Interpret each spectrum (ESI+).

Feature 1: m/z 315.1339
(315.1341, 100) = C17H19N2O4+ (precursor) | (232.0606, 46) = C12H10NO4+ (loss of C5H9N) | (258.0762, 13) = C14H12NO4+ (loss of C3H7N) | (272.0913, 9) | (297.1235, 8) = C17H17N2O3+ (loss of H2O) | (214.0500, 4) = C12H8NO3+ | (240.0661, 3) = C14H10NO3+ (loss of C3H9NO) | (84.0814, 3) = C5H10N+ | (273.8890, 3) | (246.0765, 3) = C13H12NO4+ (loss of C4H7N) | (299.0621, 3) | (262.2351, 2) | (280.7932, 2) | (64.0111, 2).
Call: Ion formula probably C17H19N2O4+. Confidence 0.78. RT = 3.1 min

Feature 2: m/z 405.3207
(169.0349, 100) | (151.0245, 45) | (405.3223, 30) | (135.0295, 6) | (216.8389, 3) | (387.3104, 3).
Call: Unknown. RT = 1.4 min

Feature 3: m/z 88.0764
(88.0763, 100) = C4H10NO+ (precursor) | (60.0452, 82) = C2H6NO+ (loss of C2H4) | (70.0659, 35) = C4H8N+ (loss of H2O) | (56.9655, 19) | (71.0135, 19) | (71.0499, 9) = C4H7O+ (loss of NH3) | (80.9193, 4).
Call: C4H10NO+; most likely C4H9NO as [M+H]+. No structure assigned. Confidence 0.91. RT = 0.3 min.
Candidates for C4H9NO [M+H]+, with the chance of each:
  N-ethylacetamide, CCNC(C)=O: 0.43
  3-methylazetidin-2-ol, CC1CNC1O: 0.06
  1-methylazetidin-2-ol, CN1CCC1O: 0.06
  2-methylazetidin-2-ol, CC1(O)CCN1: 0.04
  other: 0.41

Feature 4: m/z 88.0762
(88.0763, 100) = C4H10NO+ (precursor) | (60.0451, 83) = C2H6NO+ (loss of C2H4) | (70.0658, 68) = C4H8N+ (loss of H2O) | (56.9655, 22) | (71.0498, 17) = C4H7O+ (loss of NH3) | (71.0134, 17) | (62.0455, 8) | (79.0185, 7) | (64.0068, 6).
Call: C4H10NO+; most likely C4H9NO as [M+H]+. No structure assigned. Confidence 0.91. RT = 1.8 min.
Candidates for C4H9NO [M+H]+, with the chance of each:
  N-ethylacetamide, CCNC(C)=O: 0.43
  3-methylazetidin-2-ol, CC1CNC1O: 0.06
  1-methylazetidin-2-ol, CN1CCC1O: 0.06
  2-methylazetidin-2-ol, CC1(O)CCN1: 0.04
  other: 0.41

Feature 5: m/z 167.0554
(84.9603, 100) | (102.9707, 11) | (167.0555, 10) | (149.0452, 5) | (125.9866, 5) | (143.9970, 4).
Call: No confident match or formula. RT = 1.7 min

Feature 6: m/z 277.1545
(277.1548, 100) = C15H21N2O3+ (precursor) | (194.0815, 31) = C10H12NO3+ (loss of C5H9N) | (259.1442, 16) = C15H19N2O2+ (loss of H2O) | (249.1599, 15) = C14H21N2O2+ (loss of CO) | (220.0970, 9) = C12H14NO3+ (loss of C3H7N) | (163.1229, 9) = C10H15N2+ | (176.0705, 7) = C10H10NO2+ | (166.0861, 6) = C9H12NO2+ | (84.0813, 5) = C5H10N+ | (187.0539, 3) | (192.1023, 3) = C11H14NO2+ (loss of C4H7NO) | (80.0501, 3) = C5H6N+ | (202.0854, 2) | (106.0654, 2) = C7H8N+.
Call: Ion formula probably C15H21N2O3+. Confidence 0.85. RT = 3.2 min

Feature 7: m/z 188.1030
(171.0765, 100) = C7H11N2O3+ (loss of NH3) | (84.0450, 94) = C4H6NO+ | (188.1030, 53) = C7H14N3O3+ (precursor) | (130.0501, 50) = C5H8NO3+ (loss of C2H6N2) | (112.0761, 28) = C6H10NO+ (loss of CH4N2O2) | (113.9641, 22) | (70.0657, 19) = C4H8N+ | (143.0815, 15) = C6H11N2O2+ (loss of CH3NO) | (171.1129, 11) | (130.0865, 8) = C6H12NO2+ (loss of CH2N2O) | (170.1287, 8) | (59.0611, 7) = C2H7N2+ | (141.9588, 6) | (131.9746, 6).
Call: C7H14N3O3+; most likely C7H13N3O3 as [M+H]+. No structure assigned. Confidence 0.91. RT = 3.2 min.
Candidates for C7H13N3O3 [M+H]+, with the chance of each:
  CC(=N)NC(=O)CCC(N)C(=O)O (in silico): 0.13
  CC(=O)NC(CCC(=N)N)C(=O)O (in silico): 0.05
  5-amino-2-(1-aminoethylideneamino)-5-oxopentanoic acid, CC(N)=NC(CCC(N)=O)C(=O)O: 0.05
  other: 0.77

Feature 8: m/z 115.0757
(69.0706, 100) = C5H9+ (loss of CH2O2) | (73.0654, 52) = C4H9O+ (loss of C2H2O) | (55.9352, 17) | (115.0758, 13) = C6H11O2+ (precursor) | (73.9383, 13) | (67.0298, 12) | (97.0654, 10) = C6H9O+ (loss of H2O) | (87.0447, 8) = C4H7O2+ (loss of C2H4) | (99.1259, 6) | (69.0344, 5) = C4H5O+ (loss of C2H6O) | (60.9104, 5) | (87.0536, 5).
Call: C6H11O2+; most likely C6H10O2 as [M+H]+. No structure assigned. Class: Lactones. Confidence 0.90. RT = 0.4 min.
Candidates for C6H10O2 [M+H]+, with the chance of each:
  Caprolactone, O=C1CCCCCO1: 0.21
  5-Hexanolide, CC1CCCC(=O)O1: 0.07
  Gamma-Caprolactone, CCC1CCC(=O)O1: 0.05
  other: 0.67

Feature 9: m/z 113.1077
(113.1077, 100) = C6H13N2+ (precursor) | (72.0814, 15) = C4H10N+ (loss of C2H3N) | (87.8660, 4).
Call: Ion formula C6H13N2+; adduct and structure open. May be an in-source fragment. Confidence 0.93. RT = 2.9 min

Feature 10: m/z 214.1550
(112.1125, 100) = C7H14N+ | (139.1231, 72) = C8H15N2+ (loss of C2H5NO2) | (196.1446, 63) = C10H18N3O+ (loss of H2O) | (170.1651, 34) = C9H20N3+ (loss of CO2) | (214.1551, 33) = C10H20N3O2+ (precursor) | (84.0814, 18) = C5H10N+ | (98.0971, 12) = C6H12N+ | (132.0068, 11) | (110.0970, 9) = C7H12N+ | (173.0329, 8) | (141.0006, 7) | (68.0719, 6).
Call: C10H20N3O2+; most likely C10H19N3O2 as [M+H]+. No structure assigned. Confidence 0.91. RT = 3.0 min

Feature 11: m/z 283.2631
(283.2632, 100) = C18H35O2+ (precursor) | (95.0862, 31) = C7H11+ | (109.1016, 23) = C8H13+ | (81.0706, 21) = C6H9+ | (83.0862, 15) = C6H11+ | (197.0380, 14) | (69.0707, 14) = C5H9+ | (97.1019, 12) = C7H13+ | (135.1170, 11) = C10H15+ | (111.1176, 11) = C8H15+ | (179.0274, 11) | (57.0706, 10) = C4H9+ | (149.1329, 9) = C11H17+ | (67.0550, 9) = C5H7+.
Call: C18H35O2+; most likely C18H34O2 as [M+H]+. No structure assigned. Confidence 0.77. RT = 2.8 min

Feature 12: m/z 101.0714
(59.0612, 100) = C2H7N2+ (loss of C2H2O) | (55.0550, 67) | (101.0716, 35) = C4H9N2O+ (precursor) | (60.0451, 20) = C2H6NO+ (loss of C2H3N) | (83.0499, 19) | (59.0499, 19) = C3H7O+ (loss of CH2N2) | (83.0610, 18) = C4H7N2+ (loss of H2O) | (89.0027, 8) | (99.0040, 8) | (56.0505, 6) = C3H6N+ (loss of CH3NO) | (84.0740, 6) | (84.0710, 5) | (70.0968, 5).
Call: C4H9N2O+; most likely C4H8N2O as [M+H]+. No structure assigned. Confidence 0.96. RT = 0.6 min.
Candidates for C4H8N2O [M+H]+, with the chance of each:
  N'-ethenylacetohydrazide, C=CNNC(C)=O: 0.11
  other: 0.89

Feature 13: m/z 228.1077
(157.0498, 100) = C7H9O4+ (loss of H9NO3) | (193.0708, 76) = C7H13O6+ (loss of H2O + NH3) | (97.0290, 52) = C5H5O2+ | (163.9401, 38) | (175.0602, 33) = C7H11O5+ (loss of 2 H2O + NH3) | (85.0289, 21) = C4H5O2+ | (139.0389, 15) = C7H7O3+ (loss of H11NO4) | (127.0392, 14) = C6H7O3+ | (186.9654, 12) | (111.0442, 11) = C6H7O2+ | (181.9511, 10) | (115.0393, 10) = C5H7O3+ | (69.0341, 9) = C4H5O+ | (186.9564, 8).
Call: C7H18NO7+; most likely C7H14O7 as [M+NH4]+. No structure assigned. Confidence 0.94. RT = 3.2 min

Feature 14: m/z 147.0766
(147.0766, 100) = C5H11N2O3+ (precursor) | (88.0399, 71) = C3H6NO2+ (loss of C2H5NO) | (99.0559, 57) = C4H7N2O+ (loss of CH4O2) | (129.0660, 34) = C5H9N2O2+ (loss of H2O) | (60.0451, 33) = C2H6NO+ (loss of C3H5NO2) | (59.0612, 18) = C2H7N2+ (loss of C3H4O3) | (61.9673, 4) | (87.9382, 4) | (109.1415, 4) | (140.9749, 4).
Call: C5H11N2O3+; most likely C5H10N2O3 as [M+H]+. No structure assigned. Confidence 0.85. RT = 3.0 min

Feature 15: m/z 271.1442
(271.1442, 100) = C16H19N2O2+ (precursor) | (188.0708, 38) = C11H10NO2+ (loss of C5H9N) | (214.0864, 16) = C13H12NO2+ (loss of C3H7N) | (228.1021, 6) = C14H14NO2+ (loss of C2H5N) | (216.8655, 5) | (59.0612, 4) = C2H7N2+ | (202.0863, 3) = C12H12NO2+ (loss of C4H7N) | (84.0813, 2) = C5H10N+ | (183.1430, 2) | (266.9185, 2) | (85.0221, 2) | (159.8196, 2) | (216.8553, 2) | (136.9141, 2).
Call: Ion formula C16H19N2O2+; adduct and structure open. Confidence 0.98. RT = 3.0 min

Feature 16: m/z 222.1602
(222.1604, 100) = C12H20N3O+ (precursor) | (132.0811, 20) = C9H10N+ (loss of C3H10N2O) | (163.1230, 13) = C10H15N2+ (loss of C2H5NO) | (204.1496, 12) = C12H18N3+ (loss of H2O) | (178.1422, 5) | (130.0654, 4) = C9H8N+ (loss of C3H12N2O) | (106.0657, 4) = C7H8N+ | (73.0768, 3) = C3H9N2+ | (94.0656, 2) = C6H8N+ | (121.0844, 2) | (120.0811, 2) = C8H10N+ | (181.1339, 2) = C10H17N2O+ (loss of C2H3N) | (150.0916, 1) = C9H12NO+ (loss of C3H8N2) | (95.0692, 1).
Call: C12H20N3O+; most likely C12H19N3O as [M+H]+. No structure assigned. Confidence 0.70. RT = 3.0 min

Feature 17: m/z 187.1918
(113.1077, 100) = C6H13N2+ (loss of C3H10N2) | (170.1289, 51) | (129.1389, 50) = C7H17N2+ (loss of C2H6N2) | (112.1125, 42) = C7H14N+ (loss of C2H9N3) | (146.0299, 40) | (187.1919, 40) = C9H23N4+ (precursor) | (119.9756, 24) | (163.9403, 23) | (111.0922, 15) | (99.0921, 14) = C5H11N2+ (loss of C4H12N2) | (105.9352, 13) | (116.9521, 13) | (70.0658, 12) = C4H8N+ | (170.1653, 12) = C9H20N3+ (loss of NH3).
Call: C9H23N4+; most likely C9H22N4 as [M+H]+. No structure assigned. Confidence 0.96. RT = 2.8 min

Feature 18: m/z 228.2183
(113.1077, 100) = C6H13N2+ | (211.1918, 57) = C11H23N4+ (loss of NH3) | (99.0922, 43) = C5H11N2+ | (170.1654, 10) = C9H20N3+ (loss of C2H6N2) | (228.2188, 10) = C11H26N5+ (precursor) | (112.1125, 7) = C7H14N+ | (204.9284, 6) | (72.0815, 5) = C4H10N+ | (163.9405, 5).
Call: C11H26N5+; most likely C11H25N5 as [M+H]+. No structure assigned. Confidence 0.76. RT = 2.8 min

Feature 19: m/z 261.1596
(261.1598, 100) = C15H21N2O2+ (precursor) | (178.0863, 34) = C10H12NO2+ (loss of C5H9N) | (204.1019, 13) = C12H14NO2+ (loss of C3H7N) | (163.1231, 9) = C10H15N2+ (loss of C5H6O2) | (218.0842, 5) | (218.1176, 5) = C13H16NO2+ (loss of C2H5N) | (80.0500, 4) = C5H6N+ | (218.0947, 3) | (78.0154, 3) | (59.0611, 2) = C2H7N2+ | (106.0654, 2) = C7H8N+ | (102.8850, 2) | (124.8731, 2) | (63.0743, 2).
Call: Ion formula probably C15H21N2O2+. Confidence 0.72. RT = 3.1 min

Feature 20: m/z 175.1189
(175.1190, 100) = C6H15N4O2+ (precursor) | (116.0709, 43) = C5H10NO2+ (loss of CH5N3) | (70.0658, 38) = C4H8N+ | (60.0564, 33) | (106.9511, 22) | (158.0925, 14) = C6H12N3O2+ (loss of NH3) | (130.0978, 12) = C5H12N3O+ (loss of CH3NO) | (129.0199, 9) | (134.9863, 5) | (126.0932, 5) | (73.0155, 4) | (138.8927, 4) | (74.0946, 4) | (92.9503, 4).
Call: [M+H]+ of C6H14N4O2. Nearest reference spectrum Arginine, N=C(N)NCCCC(N)C(=O)O; the fit is partial, so an isomer is as likely. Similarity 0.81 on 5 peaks. RT = 2.9 min

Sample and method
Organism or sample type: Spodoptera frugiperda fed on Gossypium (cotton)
Instrument: Q Exactive
Preparation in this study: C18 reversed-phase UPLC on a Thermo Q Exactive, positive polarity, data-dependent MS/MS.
Material: larval faeces
Method: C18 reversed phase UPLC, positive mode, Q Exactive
Title: Massive Cotton pos gutcontent faeces
Repository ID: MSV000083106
